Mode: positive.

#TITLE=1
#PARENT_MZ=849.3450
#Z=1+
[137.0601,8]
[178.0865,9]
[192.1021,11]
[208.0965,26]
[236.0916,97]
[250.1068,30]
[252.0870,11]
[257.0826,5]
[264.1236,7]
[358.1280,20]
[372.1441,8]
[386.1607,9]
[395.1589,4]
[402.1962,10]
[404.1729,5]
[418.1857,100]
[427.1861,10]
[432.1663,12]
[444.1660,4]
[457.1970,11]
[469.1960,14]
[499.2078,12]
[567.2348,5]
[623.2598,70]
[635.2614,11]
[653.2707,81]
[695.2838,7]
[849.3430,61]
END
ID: No annotation. It comes off at 5.1 min.

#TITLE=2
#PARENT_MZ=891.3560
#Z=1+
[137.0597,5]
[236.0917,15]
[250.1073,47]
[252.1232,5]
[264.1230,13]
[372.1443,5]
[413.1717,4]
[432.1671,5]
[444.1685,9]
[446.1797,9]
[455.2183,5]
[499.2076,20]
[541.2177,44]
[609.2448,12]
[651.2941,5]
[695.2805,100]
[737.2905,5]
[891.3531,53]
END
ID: No annotation. It comes off at 5.1 min.

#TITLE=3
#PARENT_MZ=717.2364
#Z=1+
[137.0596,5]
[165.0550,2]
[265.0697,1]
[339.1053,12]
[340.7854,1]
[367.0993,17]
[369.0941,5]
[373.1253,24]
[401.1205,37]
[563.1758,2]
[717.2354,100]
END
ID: C33H42NaO16+; most likely C33H42O16 as [M+Na]+. No structure assigned. Estimated probability 0.94. It comes off at 5.0 min.
Peak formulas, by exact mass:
717.2354 = C33H42NaO16+ (precursor)
563.1758 = C27H31O13+
401.1205 = C19H22NaO8+
373.1253 = C18H22NaO7+
369.0941 = C18H18NaO7+
367.0993 = C15H20NaO9+
339.1053 = C14H20NaO8+
165.0550 = C9H9O3+

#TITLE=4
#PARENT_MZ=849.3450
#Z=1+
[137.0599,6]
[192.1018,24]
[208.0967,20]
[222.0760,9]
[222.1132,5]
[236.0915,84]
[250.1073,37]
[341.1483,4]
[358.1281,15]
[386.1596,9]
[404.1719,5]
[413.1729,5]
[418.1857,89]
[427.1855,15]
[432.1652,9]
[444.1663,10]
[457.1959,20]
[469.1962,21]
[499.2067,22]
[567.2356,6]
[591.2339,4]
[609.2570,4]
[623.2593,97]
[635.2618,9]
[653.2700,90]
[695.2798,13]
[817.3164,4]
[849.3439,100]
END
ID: Unknown. It comes off at 5.2 min.

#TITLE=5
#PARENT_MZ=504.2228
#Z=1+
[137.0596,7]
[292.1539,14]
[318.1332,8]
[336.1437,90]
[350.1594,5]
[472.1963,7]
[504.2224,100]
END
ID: The ion is best explained as C26H34NO9+. It comes off at 5.2 min.
Peak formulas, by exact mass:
504.2224 = C26H34NO9+ (precursor)
472.1963 = C25H30NO8+ (loss of CH4O)
350.1594 = C18H24NO6+
336.1437 = C17H22NO6+
318.1332 = C17H20NO5+
292.1539 = C16H22NO4+

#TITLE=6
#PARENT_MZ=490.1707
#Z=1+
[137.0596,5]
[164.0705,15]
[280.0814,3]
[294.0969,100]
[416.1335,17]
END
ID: Best ion formula, uncertain: C24H28NO10+. Estimated probability 0.50. It comes off at 4.9 min.
Peak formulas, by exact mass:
416.1335 = C21H22NO8+ (loss of C3H6O2)
294.0969 = C14H16NO6+
164.0705 = C9H10NO2+

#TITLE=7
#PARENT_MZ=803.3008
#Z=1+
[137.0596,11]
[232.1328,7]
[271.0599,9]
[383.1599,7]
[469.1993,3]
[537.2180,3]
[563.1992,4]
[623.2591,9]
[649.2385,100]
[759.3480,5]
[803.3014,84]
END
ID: Unknown. It comes off at 5.2 min.

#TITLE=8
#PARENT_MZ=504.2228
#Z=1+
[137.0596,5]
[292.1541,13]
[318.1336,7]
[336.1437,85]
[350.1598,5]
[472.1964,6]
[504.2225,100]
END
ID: Precursor ion composition C26H34NO9+; no structure assigned. It comes off at 5.2 min.
Peak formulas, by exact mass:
504.2225 = C26H34NO9+ (precursor)
472.1964 = C25H30NO8+ (loss of CH4O)
350.1598 = C18H24NO6+
336.1437 = C17H22NO6+
318.1336 = C17H20NO5+
292.1541 = C16H22NO4+

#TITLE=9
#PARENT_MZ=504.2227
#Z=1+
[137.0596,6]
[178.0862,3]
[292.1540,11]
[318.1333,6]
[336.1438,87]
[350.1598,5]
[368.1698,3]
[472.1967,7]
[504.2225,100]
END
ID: Level 4: C26H34NO9+. It comes off at 5.1 min.
Peak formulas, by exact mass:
504.2225 = C26H34NO9+ (precursor)
472.1967 = C25H30NO8+ (loss of CH4O)
350.1598 = C18H24NO6+
336.1438 = C17H22NO6+
318.1333 = C17H20NO5+
292.1540 = C16H22NO4+

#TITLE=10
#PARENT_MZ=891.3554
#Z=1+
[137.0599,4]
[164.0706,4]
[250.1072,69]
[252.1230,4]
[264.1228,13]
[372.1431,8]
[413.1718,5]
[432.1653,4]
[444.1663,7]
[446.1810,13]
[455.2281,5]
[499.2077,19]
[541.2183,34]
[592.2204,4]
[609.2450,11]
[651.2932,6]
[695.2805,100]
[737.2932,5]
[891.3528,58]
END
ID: Unknown. It comes off at 5.3 min.

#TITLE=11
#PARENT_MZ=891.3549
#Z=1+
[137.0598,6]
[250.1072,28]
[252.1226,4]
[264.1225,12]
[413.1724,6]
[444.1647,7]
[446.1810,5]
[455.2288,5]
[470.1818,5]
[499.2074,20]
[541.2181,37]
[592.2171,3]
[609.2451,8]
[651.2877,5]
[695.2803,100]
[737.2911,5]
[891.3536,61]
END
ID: No annotation. It comes off at 5.2 min.

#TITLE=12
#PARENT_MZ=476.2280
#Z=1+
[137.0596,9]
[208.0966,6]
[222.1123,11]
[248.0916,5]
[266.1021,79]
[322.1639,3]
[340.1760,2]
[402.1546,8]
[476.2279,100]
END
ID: Best ion formula, uncertain: C25H34NO8+. This ion alone may not settle the call. Estimated probability 0.58. It comes off at 5.2 min.
Peak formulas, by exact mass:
476.2279 = C25H34NO8+ (precursor)
402.1546 = C21H24NO7+ (loss of C4H10O)
266.1021 = C13H16NO5+
248.0916 = C13H14NO4+
222.1123 = C12H16NO3+
208.0966 = C11H14NO3+

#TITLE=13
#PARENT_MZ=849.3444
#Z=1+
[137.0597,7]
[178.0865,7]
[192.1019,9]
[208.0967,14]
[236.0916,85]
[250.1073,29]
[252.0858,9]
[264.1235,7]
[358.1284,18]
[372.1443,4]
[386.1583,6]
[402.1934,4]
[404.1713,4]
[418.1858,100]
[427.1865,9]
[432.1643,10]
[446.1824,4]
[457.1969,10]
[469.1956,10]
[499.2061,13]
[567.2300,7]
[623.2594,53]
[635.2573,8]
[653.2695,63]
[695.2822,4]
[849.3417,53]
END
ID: No confident match or formula. It comes off at 5.1 min.

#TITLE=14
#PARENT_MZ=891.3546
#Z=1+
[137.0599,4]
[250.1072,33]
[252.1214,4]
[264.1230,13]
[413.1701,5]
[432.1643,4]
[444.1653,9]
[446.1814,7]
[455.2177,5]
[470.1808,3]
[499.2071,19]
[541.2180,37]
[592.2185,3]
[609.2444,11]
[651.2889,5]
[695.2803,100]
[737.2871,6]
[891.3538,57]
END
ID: No confident match or formula. It comes off at 5.2 min.

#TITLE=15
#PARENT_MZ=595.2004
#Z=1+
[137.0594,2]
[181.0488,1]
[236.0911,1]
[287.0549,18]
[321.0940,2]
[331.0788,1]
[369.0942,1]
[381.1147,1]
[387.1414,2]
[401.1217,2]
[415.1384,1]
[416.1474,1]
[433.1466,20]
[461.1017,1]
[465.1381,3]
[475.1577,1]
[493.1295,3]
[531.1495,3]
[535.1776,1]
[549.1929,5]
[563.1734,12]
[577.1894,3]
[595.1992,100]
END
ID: C26H36NaO14+; most likely C26H36O14 as [M+Na]+. No structure assigned. Estimated probability 0.93. It comes off at 5.1 min.
Peak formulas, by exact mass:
595.1992 = C26H36NaO14+ (precursor)
577.1894 = C26H34NaO13+ (loss of H2O)
563.1734 = C25H32NaO13+ (loss of CH4O)
549.1929 = C25H34NaO12+ (loss of CH2O2)
475.1577 = C22H28NaO10+
465.1381 = C22H25O11+
433.1466 = C20H26NaO9+
401.1217 = C19H22NaO8+
387.1414 = C19H24NaO7+
381.1147 = C16H22NaO9+
369.0942 = C18H18NaO7+
321.0940 = C14H18NaO7+
287.0549 = C15H11O6+

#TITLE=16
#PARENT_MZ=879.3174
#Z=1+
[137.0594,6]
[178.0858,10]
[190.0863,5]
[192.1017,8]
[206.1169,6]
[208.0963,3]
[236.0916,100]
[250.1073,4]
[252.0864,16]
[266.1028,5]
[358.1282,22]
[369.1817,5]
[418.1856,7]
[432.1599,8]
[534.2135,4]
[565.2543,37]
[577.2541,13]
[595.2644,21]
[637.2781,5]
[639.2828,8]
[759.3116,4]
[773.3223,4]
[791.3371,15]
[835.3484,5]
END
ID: Not annotated. It comes off at 5.2 min.

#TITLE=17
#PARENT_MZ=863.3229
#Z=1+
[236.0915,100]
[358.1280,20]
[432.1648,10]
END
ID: Not annotated. It comes off at 4.9 min.

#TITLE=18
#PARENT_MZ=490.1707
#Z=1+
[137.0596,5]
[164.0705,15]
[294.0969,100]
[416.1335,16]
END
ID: Best ion formula, uncertain: C24H28NO10+. Estimated probability 0.50. It comes off at 4.9 min.
Peak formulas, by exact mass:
416.1335 = C21H22NO8+ (loss of C3H6O2)
294.0969 = C14H16NO6+
164.0705 = C9H10NO2+

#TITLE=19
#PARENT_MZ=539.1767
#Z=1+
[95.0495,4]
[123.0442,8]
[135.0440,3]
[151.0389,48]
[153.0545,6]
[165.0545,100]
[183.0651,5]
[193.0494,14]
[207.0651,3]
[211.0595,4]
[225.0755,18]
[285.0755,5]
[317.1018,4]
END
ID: Composition C25H31O13+; not identified further. Class: Prenol lipids. Estimated probability 0.98. It comes off at 5.0 min.
Ranked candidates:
CC=C1C2OC=C(C(=O)OC)C1CC(=O)OCC(c1ccc(O)c(O)c1)OCC1OC(O2)C(O)C(O)C1O as [M+H]+: 0.13
CC=C1C(OC2OC(CO)C(O)C(O)C2O)OC=C(C(=O)OC)C1CC(=O)OCC(O)c1ccc(O)c(O)c1 as [M+H-H2O]+: 0.08
CC=C1C(OC2OC(CO)C(O)C(O)C2O)OC=C(C(=O)OC)C1CC(=O)OC=Cc1ccc(O)c(O)c1 as [M+H]+ (in silico): 0.06
something else: 0.73
Peak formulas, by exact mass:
317.1018 = C17H17O6+
285.0755 = C16H13O5+
225.0755 = C11H13O5+
211.0595 = C10H11O5+
193.0494 = C10H9O4+
183.0651 = C9H11O4+
165.0545 = C9H9O3+
153.0545 = C8H9O3+
151.0389 = C8H7O3+
123.0442 = C7H7O2+
95.0495 = C6H7O+

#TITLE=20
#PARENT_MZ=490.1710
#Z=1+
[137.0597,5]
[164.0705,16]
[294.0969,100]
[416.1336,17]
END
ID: Best ion formula, uncertain: C24H28NO10+. Estimated probability 0.50. It comes off at 5.0 min.
Peak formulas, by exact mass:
416.1336 = C21H22NO8+ (loss of C3H6O2)
294.0969 = C14H16NO6+
164.0705 = C9H10NO2+

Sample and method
Sample origin: Olea europaea
Mass spectrometer: Orbitrap Fusion
Setting: botanical garden, adult live plants
Material: leaf
Title: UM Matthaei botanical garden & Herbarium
